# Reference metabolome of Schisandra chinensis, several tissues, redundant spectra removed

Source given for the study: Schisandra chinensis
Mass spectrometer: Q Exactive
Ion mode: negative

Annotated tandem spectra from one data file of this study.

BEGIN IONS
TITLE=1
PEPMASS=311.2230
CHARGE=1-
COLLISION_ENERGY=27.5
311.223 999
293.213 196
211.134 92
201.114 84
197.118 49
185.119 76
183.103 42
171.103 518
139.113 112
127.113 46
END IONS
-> Ion formula C18H31O4-; adduct and structure open.
Peak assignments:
- 127.113 = C8H15O-
- 139.113 = C9H15O-
- 171.103 = C9H15O3-
- 183.103 = C10H15O3-
- 185.119 = C10H17O3-
- 197.118 = C11H17O3-
- 201.114 = C10H17O4-
- 211.134 = C12H19O3-
- 293.213 = C18H29O3- loss of H2O
- 311.223 = precursor

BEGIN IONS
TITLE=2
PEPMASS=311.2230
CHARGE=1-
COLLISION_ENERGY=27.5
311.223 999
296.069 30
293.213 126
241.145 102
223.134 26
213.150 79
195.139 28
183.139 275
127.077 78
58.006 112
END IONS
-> Ion formula C18H31O4-; adduct and structure open. Likely class: Fatty Acyls.
Peak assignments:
- 127.077 = C7H11O2-
- 183.139 = C11H19O2-
- 195.139 = C12H19O2-
- 213.150 = C12H21O3- loss of C6H10O
- 223.134 = C13H19O3- loss of C5H12O
- 241.145 = C13H21O4- loss of C5H10
- 293.213 = C18H29O3- loss of H2O
- 311.223 = precursor

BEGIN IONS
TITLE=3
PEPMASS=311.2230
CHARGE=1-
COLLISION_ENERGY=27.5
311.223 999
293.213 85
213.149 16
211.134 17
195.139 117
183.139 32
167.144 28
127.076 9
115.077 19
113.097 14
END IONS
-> Ion formula C18H31O4-; adduct and structure open. Likely class: Fatty Acyls.
Peak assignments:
- 113.097 = C7H13O-
- 115.077 = C6H11O2-
- 127.076 = C7H11O2-
- 167.144 = C11H19O-
- 183.139 = C11H19O2-
- 195.139 = C12H19O2-
- 211.134 = C12H19O3-
- 213.149 = C12H21O3- loss of C6H10O
- 293.213 = C18H29O3- loss of H2O
- 311.223 = precursor

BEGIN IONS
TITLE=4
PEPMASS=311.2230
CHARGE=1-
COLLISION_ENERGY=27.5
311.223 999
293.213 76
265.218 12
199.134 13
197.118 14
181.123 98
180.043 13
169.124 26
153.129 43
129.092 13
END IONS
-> Ion formula C18H31O4-; adduct and structure open.
Peak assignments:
- 129.092 = C7H13O2-
- 153.129 = C10H17O-
- 169.124 = C10H17O2-
- 181.123 = C11H17O2-
- 197.118 = C11H17O3-
- 199.134 = C11H19O3-
- 265.218 = C17H29O2- loss of CH2O2
- 293.213 = C18H29O3- loss of H2O
- 311.223 = precursor

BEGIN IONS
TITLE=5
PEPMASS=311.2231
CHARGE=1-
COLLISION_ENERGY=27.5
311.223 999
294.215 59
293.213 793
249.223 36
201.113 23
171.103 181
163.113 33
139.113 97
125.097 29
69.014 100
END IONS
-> Ion formula C18H31O4-; adduct and structure open. Likely class: Fatty Acyls.
Peak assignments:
- 139.113 = C9H15O-
- 163.113 = C11H15O-
- 171.103 = C9H15O3-
- 249.223 = C17H29O- loss of CH2O3
- 293.213 = C18H29O3- loss of H2O
- 311.223 = precursor

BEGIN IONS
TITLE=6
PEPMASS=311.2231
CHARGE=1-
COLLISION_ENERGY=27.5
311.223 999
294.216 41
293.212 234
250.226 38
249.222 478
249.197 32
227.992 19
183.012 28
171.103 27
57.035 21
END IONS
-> Ion formula C18H31O4-; adduct and structure open. Likely class: Fatty Acyls.
Peak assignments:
- 57.035 = C3H5O-
- 171.103 = C9H15O3-
- 249.222 = C17H29O- loss of CH2O3
- 293.212 = C18H29O3- loss of H2O
- 311.223 = precursor

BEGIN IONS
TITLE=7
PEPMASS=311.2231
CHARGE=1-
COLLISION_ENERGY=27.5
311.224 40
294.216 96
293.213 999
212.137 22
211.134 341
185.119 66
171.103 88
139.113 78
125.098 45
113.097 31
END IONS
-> Ion formula C18H31O4-; adduct and structure open. Likely class: Fatty Acyls.
Peak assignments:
- 125.098 = C8H13O-
- 139.113 = C9H15O-
- 171.103 = C9H15O3-
- 185.119 = C10H17O3-
- 211.134 = C12H19O3-
- 293.213 = C18H29O3- loss of H2O
- 311.224 = precursor

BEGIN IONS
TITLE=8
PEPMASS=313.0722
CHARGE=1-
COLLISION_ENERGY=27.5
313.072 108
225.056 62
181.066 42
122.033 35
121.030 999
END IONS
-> Ion formula C17H13O6-; adduct and structure open.
Peak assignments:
- 121.030 = C7H5O2-
- 181.066 = C13H9O-
- 225.056 = C14H9O3- loss of C3H4O3
- 313.072 = precursor

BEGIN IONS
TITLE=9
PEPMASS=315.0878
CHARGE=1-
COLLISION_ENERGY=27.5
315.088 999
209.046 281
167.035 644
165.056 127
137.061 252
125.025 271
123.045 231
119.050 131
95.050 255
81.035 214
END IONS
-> Ion C17H15O6-, likely [M-H]- of C17H16O6; structure open.
Peak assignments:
- 81.035 = C5H5O-
- 95.050 = C6H7O-
- 119.050 = C8H7O-
- 123.045 = C7H7O2-
- 125.025 = C6H5O3-
- 137.061 = C8H9O2-
- 165.056 = C9H9O3-
- 167.035 = C8H7O4-
- 209.046 = C10H9O5-
- 315.088 = precursor

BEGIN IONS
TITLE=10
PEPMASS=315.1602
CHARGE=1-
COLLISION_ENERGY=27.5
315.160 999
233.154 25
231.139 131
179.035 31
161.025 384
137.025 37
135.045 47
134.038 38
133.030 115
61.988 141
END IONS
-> Ion formula C19H23O4-; adduct and structure open. Likely class: Cinnamic acids and derivatives.
Peak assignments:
- 133.030 = C8H5O2-
- 135.045 = C8H7O2-
- 137.025 = C7H5O3-
- 161.025 = C9H5O3-
- 179.035 = C9H7O4-
- 231.139 = C15H19O2- loss of C4H4O2
- 315.160 = precursor

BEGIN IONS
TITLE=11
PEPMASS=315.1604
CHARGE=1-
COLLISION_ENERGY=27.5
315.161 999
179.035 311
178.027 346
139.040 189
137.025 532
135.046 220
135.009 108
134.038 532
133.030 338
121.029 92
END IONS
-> Ion formula C19H23O4-; adduct and structure open. Likely class: Cinnamic acids and derivatives.
Peak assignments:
- 121.029 = C7H5O2-
- 133.030 = C8H5O2-
- 134.038 = C8H6O2-•
- 135.046 = C8H7O2-
- 137.025 = C7H5O3-
- 139.040 = C7H7O3-
- 178.027 = C9H6O4-•
- 179.035 = C9H7O4-
- 315.161 = precursor

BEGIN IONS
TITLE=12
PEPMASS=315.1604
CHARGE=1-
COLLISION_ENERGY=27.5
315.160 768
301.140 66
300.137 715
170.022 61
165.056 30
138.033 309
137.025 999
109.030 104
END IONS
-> Ion formula C19H23O4-; adduct and structure open. Likely class: Dibenzylbutane lignans.
Peak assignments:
- 109.030 = C6H5O2-
- 137.025 = C7H5O3-
- 138.033 = C7H6O3-•
- 300.137 = C18H20O4-•
- 315.160 = precursor

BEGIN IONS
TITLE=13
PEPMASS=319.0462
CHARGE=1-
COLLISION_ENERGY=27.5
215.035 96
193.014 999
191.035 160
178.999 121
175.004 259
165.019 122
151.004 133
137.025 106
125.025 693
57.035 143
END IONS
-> Ion formula C15H11O8-; adduct and structure open.
Peak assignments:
- 57.035 = C3H5O-
- 125.025 = C6H5O3-
- 137.025 = C7H5O3-
- 165.019 = C8H5O4-
- 191.035 = C10H7O4-
- 193.014 = C9H5O5-
- 215.035 = C12H7O4-

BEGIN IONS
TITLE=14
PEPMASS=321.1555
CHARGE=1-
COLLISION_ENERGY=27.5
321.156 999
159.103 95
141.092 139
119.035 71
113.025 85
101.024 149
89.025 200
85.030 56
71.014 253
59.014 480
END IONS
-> Ion C14H25O8-, likely [M-H]- of C14H26O8; structure open.
Peak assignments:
- 59.014 = C2H3O2-
- 71.014 = C3H3O2-
- 85.030 = C4H5O2-
- 89.025 = C3H5O3-
- 101.024 = C4H5O3-
- 113.025 = C5H5O3-
- 119.035 = C4H7O4-
- 141.092 = C8H13O2-
- 159.103 = C8H15O3-
- 321.156 = precursor

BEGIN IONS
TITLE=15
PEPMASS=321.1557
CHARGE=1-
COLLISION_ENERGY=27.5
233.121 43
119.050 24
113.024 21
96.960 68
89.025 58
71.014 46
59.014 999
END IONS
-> Ion C14H25O8-, likely [M-H]- of C14H26O8; structure open.
Peak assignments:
- 59.014 = C2H3O2-
- 71.014 = C3H3O2-
- 89.025 = C3H5O3-

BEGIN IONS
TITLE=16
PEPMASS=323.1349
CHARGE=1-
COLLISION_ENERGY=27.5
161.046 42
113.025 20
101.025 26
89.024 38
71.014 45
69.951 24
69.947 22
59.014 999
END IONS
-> Ion C13H23O9-, likely [M-H]- of C13H24O9; structure open.
Peak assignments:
- 59.014 = C2H3O2-
- 71.014 = C3H3O2-
- 161.046 = C6H9O5-

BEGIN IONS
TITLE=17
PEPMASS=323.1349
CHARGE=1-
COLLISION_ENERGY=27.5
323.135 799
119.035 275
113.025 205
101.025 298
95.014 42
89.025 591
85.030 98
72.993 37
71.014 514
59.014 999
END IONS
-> Ion formula C13H23O9-; adduct and structure open.
Peak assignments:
- 59.014 = C2H3O2-
- 71.014 = C3H3O2-
- 85.030 = C4H5O2-
- 89.025 = C3H5O3-
- 95.014 = C5H3O2-
- 101.025 = C4H5O3-
- 113.025 = C5H5O3-
- 119.035 = C4H7O4-
- 323.135 = precursor

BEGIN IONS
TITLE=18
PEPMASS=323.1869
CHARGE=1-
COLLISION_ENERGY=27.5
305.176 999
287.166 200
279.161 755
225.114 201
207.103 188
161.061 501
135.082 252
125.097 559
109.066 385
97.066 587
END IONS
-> Ion formula C18H27O5-; adduct and structure open.
Peak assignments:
- 97.066 = C6H9O-
- 109.066 = C7H9O-
- 125.097 = C8H13O-
- 135.082 = C9H11O-
- 161.061 = C10H9O2-
- 207.103 = C12H15O3-
- 225.114 = C12H17O4- loss of C6H10O
- 279.161 = C16H23O4- loss of C2H4O
- 287.166 = C18H23O3- loss of 2 H2O
- 305.176 = C18H25O4- loss of H2O

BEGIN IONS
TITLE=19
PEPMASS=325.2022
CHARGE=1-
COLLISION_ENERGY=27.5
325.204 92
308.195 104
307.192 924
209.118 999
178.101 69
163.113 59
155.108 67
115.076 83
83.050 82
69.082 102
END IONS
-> Ion C18H29O5-, likely [M-H]- of C18H30O5; structure open. Likely class: Fatty Acyls.
Peak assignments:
- 83.050 = C5H7O-
- 115.076 = C6H11O2-
- 155.108 = C9H15O2-
- 163.113 = C11H15O-
- 209.118 = C12H17O3-
- 307.192 = C18H27O4- loss of H2O
- 325.204 = precursor

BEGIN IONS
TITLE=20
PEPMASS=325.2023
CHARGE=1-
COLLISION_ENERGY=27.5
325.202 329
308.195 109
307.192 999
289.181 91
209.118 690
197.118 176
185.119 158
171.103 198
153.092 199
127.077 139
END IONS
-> Ion C18H29O5-, likely [M-H]- of C18H30O5; structure open.
Peak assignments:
- 127.077 = C7H11O2-
- 153.092 = C9H13O2-
- 171.103 = C9H15O3-
- 185.119 = C10H17O3-
- 197.118 = C11H17O3-
- 209.118 = C12H17O3-
- 289.181 = C18H25O3- loss of 2 H2O
- 307.192 = C18H27O4- loss of H2O
- 325.202 = precursor

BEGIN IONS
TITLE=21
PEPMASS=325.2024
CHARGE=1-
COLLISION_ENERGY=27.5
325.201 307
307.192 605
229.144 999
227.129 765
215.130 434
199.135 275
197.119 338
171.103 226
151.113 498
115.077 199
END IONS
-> Ion C18H29O5-, likely [M-H]- of C18H30O5; structure open. Likely class: Fatty Acyls.
Peak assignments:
- 115.077 = C6H11O2-
- 151.113 = C10H15O-
- 171.103 = C9H15O3-
- 197.119 = C11H17O3-
- 199.135 = C11H19O3-
- 215.130 = C11H19O4-
- 227.129 = C12H19O4- loss of C6H10O
- 229.144 = C12H21O4- loss of C6H8O
- 307.192 = C18H27O4- loss of H2O
- 325.201 = precursor

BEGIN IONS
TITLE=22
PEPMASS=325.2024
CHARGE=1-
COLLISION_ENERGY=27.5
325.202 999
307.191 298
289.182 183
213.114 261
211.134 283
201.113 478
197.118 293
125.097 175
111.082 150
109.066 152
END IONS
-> Ion C18H29O5-, likely [M-H]- of C18H30O5; structure open.
Peak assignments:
- 109.066 = C7H9O-
- 111.082 = C7H11O-
- 125.097 = C8H13O-
- 197.118 = C11H17O3-
- 201.113 = C10H17O4-
- 211.134 = C12H19O3-
- 213.114 = C11H17O4-
- 289.182 = C18H25O3- loss of 2 H2O
- 307.191 = C18H27O4- loss of H2O
- 325.202 = precursor

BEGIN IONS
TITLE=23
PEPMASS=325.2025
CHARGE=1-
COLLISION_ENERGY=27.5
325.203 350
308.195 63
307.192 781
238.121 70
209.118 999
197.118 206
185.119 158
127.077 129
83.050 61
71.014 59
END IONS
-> Ion C18H29O5-, likely [M-H]- of C18H30O5; structure open.
Peak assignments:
- 71.014 = C3H3O2-
- 83.050 = C5H7O-
- 127.077 = C7H11O2-
- 185.119 = C10H17O3-
- 197.118 = C11H17O3-
- 209.118 = C12H17O3-
- 307.192 = C18H27O4- loss of H2O
- 325.203 = precursor

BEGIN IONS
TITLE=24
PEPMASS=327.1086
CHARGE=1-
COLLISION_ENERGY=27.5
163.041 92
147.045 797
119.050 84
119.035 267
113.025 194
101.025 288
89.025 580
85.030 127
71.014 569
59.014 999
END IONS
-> Ion C15H19O8-, likely [M-H]- of C15H20O8; structure open.
Peak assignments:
- 59.014 = C2H3O2-
- 71.014 = C3H3O2-
- 85.030 = C4H5O2-
- 89.025 = C3H5O3-
- 101.025 = C4H5O3-
- 113.025 = C5H5O3-
- 119.035 = C4H7O4-
- 119.050 = C8H7O-
- 147.045 = C9H7O2-
- 163.041 = C9H7O3-
Ranked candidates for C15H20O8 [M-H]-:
- O=C(O)C(Cc1ccccc1)OC1OC(CO)C(O)C(O)C1O (in silico) 22%
- none of these 78%

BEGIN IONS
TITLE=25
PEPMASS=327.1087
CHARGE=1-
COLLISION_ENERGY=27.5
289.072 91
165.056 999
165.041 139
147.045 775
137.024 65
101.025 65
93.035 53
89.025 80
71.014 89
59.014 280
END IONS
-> Ion C15H19O8-, likely [M-H]- of C15H20O8; structure open.
Peak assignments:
- 59.014 = C2H3O2-
- 71.014 = C3H3O2-
- 89.025 = C3H5O3-
- 93.035 = C6H5O-
- 101.025 = C4H5O3-
- 137.024 = C7H5O3-
- 147.045 = C9H7O2-
- 165.041 = C5H9O6-
- 165.056 = C9H9O3-

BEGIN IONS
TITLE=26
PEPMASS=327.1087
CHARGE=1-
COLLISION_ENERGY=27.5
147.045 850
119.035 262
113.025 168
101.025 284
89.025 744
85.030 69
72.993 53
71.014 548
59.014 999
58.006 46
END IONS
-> Ion C15H19O8-, likely [M-H]- of C15H20O8; structure open.
Peak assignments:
- 59.014 = C2H3O2-
- 71.014 = C3H3O2-
- 72.993 = C2HO3-
- 85.030 = C4H5O2-
- 89.025 = C3H5O3-
- 101.025 = C4H5O3-
- 113.025 = C5H5O3-
- 119.035 = C4H7O4-
- 147.045 = C9H7O2-
Ranked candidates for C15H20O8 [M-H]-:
- O=C(O)C(Cc1ccccc1)OC1OC(CO)C(O)C(O)C1O (in silico) 22%
- none of these 78%

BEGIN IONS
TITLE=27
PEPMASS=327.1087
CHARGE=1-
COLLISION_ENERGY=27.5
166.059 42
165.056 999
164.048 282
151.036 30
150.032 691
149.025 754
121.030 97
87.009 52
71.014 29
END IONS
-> Ion C15H19O8-, likely [M-H]- of C15H20O8; structure open.
Peak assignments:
- 87.009 = C3H3O3-
- 121.030 = C7H5O2-
- 149.025 = C8H5O3-
- 150.032 = C8H6O3-•
- 164.048 = C9H8O3-•
- 165.056 = C9H9O3-

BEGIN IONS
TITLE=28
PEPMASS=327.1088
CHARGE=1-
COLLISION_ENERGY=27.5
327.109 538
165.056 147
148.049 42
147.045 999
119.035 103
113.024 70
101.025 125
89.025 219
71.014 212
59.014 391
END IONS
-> Ion C15H19O8-, likely [M-H]- of C15H20O8; structure open.
Peak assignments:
- 59.014 = C2H3O2-
- 71.014 = C3H3O2-
- 89.025 = C3H5O3-
- 101.025 = C4H5O3-
- 113.024 = C5H5O3-
- 119.035 = C4H7O4-
- 147.045 = C9H7O2-
- 165.056 = C9H9O3-
- 327.109 = precursor
Ranked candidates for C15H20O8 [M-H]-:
- O=C(O)C(Cc1ccccc1)OC1OC(CO)C(O)C(O)C1O (in silico) 22%
- none of these 78%

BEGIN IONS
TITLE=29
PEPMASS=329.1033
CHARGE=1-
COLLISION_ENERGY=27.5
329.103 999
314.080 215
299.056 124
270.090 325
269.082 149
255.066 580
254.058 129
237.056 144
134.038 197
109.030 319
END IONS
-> Ion formula C18H17O6-; adduct and structure open.
Peak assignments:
- 109.030 = C6H5O2-
- 134.038 = C8H6O2-•
- 237.056 = C15H9O3- loss of C3H8O3
- 254.058 = C15H10O4-•
- 255.066 = C15H11O4- loss of C3H6O2
- 269.082 = C16H13O4- loss of C2H4O2
- 270.090 = C16H14O4-•
- 299.056 = C16H11O6- loss of C2H6
- 314.080 = C17H14O6-•
- 329.103 = precursor

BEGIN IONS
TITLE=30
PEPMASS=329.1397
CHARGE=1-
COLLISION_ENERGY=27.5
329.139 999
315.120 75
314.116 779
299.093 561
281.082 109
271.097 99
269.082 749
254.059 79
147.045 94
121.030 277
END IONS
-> Ion formula C19H21O5-; adduct and structure open.
Peak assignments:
- 121.030 = C7H5O2-
- 147.045 = C9H7O2-
- 254.059 = C15H10O4-•
- 269.082 = C16H13O4- loss of C3H8O
- 271.097 = C16H15O4- loss of C3H6O
- 281.082 = C17H13O4- loss of C2H8O
- 299.093 = C17H15O5- loss of C2H6
- 314.116 = C18H18O5-•
- 329.139 = precursor

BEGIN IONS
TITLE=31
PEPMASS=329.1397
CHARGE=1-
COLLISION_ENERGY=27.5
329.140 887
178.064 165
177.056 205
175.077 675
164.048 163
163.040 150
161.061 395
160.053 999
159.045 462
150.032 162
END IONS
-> Ion formula C19H21O5-; adduct and structure open.
Peak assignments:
- 150.032 = C8H6O3-•
- 159.045 = C10H7O2-
- 160.053 = C10H8O2-•
- 161.061 = C10H9O2-
- 163.040 = C9H7O3-
- 164.048 = C9H8O3-•
- 175.077 = C11H11O2-
- 177.056 = C10H9O3-
- 178.064 = C10H10O3-•
- 329.140 = precursor

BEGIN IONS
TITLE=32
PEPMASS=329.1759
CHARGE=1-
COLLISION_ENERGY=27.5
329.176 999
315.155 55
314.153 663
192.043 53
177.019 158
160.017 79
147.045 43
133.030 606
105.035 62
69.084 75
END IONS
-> Ion C20H25O4-, likely [M-H]- of C20H26O4; structure open.
Peak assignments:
- 105.035 = C7H5O-
- 133.030 = C8H5O2-
- 147.045 = C9H7O2-
- 177.019 = C9H5O4-
- 314.153 = C19H22O4-•
- 329.176 = precursor
Ranked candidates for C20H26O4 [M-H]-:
- COc1cc(C=CC(=O)OC2CC3CCC2(C)C3(C)C)ccc1O 19%
- COc1cc(C=CC(=O)OC2CC3(C)CCC2C3(C)C)ccc1O 7%
- none of these 74%

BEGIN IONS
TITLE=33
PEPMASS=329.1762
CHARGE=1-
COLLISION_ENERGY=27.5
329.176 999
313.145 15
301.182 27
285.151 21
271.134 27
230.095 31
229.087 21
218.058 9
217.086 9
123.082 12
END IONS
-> Ion C20H25O4-, likely [M-H]- of C20H26O4; structure open.
Peak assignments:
- 123.082 = C8H11O-
- 218.058 = C12H10O4-•
- 229.087 = C14H13O3-
- 230.095 = C14H14O3-•
- 271.134 = C17H19O3- loss of C3H6O
- 285.151 = C18H21O3- loss of C2H4O
- 301.182 = C19H25O3- loss of CO
- 313.145 = C19H21O4- loss of CH4
- 329.176 = precursor
Ranked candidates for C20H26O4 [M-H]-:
- 14-deoxycoleon U, CC(C)c1cc2c(c(O)c1O)C1(C)CCCC(C)(C)C1=C(O)C2=O 11%
- none of these 89%

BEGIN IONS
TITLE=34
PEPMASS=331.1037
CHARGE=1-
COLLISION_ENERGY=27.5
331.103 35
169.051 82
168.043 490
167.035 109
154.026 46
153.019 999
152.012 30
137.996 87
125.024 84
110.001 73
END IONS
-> Ion formula C14H19O9-; adduct and structure open. Likely class: Organooxygen compounds.
Peak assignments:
- 125.024 = C6H5O3-
- 153.019 = C7H5O4-
- 167.035 = C8H7O4-
- 168.043 = C8H8O4-•
- 169.051 = C8H9O4-
- 331.103 = precursor

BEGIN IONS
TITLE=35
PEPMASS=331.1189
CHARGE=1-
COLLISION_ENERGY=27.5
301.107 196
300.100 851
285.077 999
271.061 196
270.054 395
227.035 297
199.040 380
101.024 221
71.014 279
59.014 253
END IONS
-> Ion C18H19O6-, likely [M-H]- of C18H20O6; structure open.
Peak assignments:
- 59.014 = C2H3O2-
- 71.014 = C3H3O2-
- 101.024 = C4H5O3-
- 199.040 = C12H7O3-
- 227.035 = C13H7O4-
- 270.054 = C15H10O5-•
- 271.061 = C15H11O5- loss of C3H8O
- 285.077 = C16H13O5- loss of C2H6O
- 300.100 = C17H16O5-•

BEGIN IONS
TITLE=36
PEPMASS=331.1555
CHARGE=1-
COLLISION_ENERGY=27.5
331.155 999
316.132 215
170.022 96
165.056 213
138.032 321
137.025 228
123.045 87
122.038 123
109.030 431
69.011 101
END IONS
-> Ion C19H23O5-, likely [M-H]- of C19H24O5; structure open. Likely class: Dibenzylbutane lignans.
Peak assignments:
- 109.030 = C6H5O2-
- 122.038 = C7H6O2-•
- 123.045 = C7H7O2-
- 137.025 = C7H5O3-
- 138.032 = C7H6O3-•
- 165.056 = C9H9O3-
- 170.022 = C7H6O5-•
- 316.132 = C18H20O5-•
- 331.155 = precursor

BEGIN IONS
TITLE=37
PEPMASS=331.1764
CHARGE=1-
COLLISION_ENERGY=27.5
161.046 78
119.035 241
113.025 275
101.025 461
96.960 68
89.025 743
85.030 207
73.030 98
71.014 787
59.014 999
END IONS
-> Ion C16H27O7-, likely [M-H]- of C16H28O7; structure open. Likely class: Prenol lipids.
Peak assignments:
- 59.014 = C2H3O2-
- 71.014 = C3H3O2-
- 73.030 = C3H5O2-
- 85.030 = C4H5O2-
- 89.025 = C3H5O3-
- 101.025 = C4H5O3-
- 113.025 = C5H5O3-
- 119.035 = C4H7O4-
- 161.046 = C6H9O5-

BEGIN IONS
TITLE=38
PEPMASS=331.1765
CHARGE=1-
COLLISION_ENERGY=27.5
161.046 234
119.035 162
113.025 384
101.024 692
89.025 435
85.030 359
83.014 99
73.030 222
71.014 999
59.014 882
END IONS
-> Ion C16H27O7-, likely [M-H]- of C16H28O7; structure open.
Peak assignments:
- 59.014 = C2H3O2-
- 71.014 = C3H3O2-
- 73.030 = C3H5O2-
- 83.014 = C4H3O2-
- 85.030 = C4H5O2-
- 89.025 = C3H5O3-
- 101.024 = C4H5O3-
- 113.025 = C5H5O3-
- 119.035 = C4H7O4-
- 161.046 = C6H9O5-
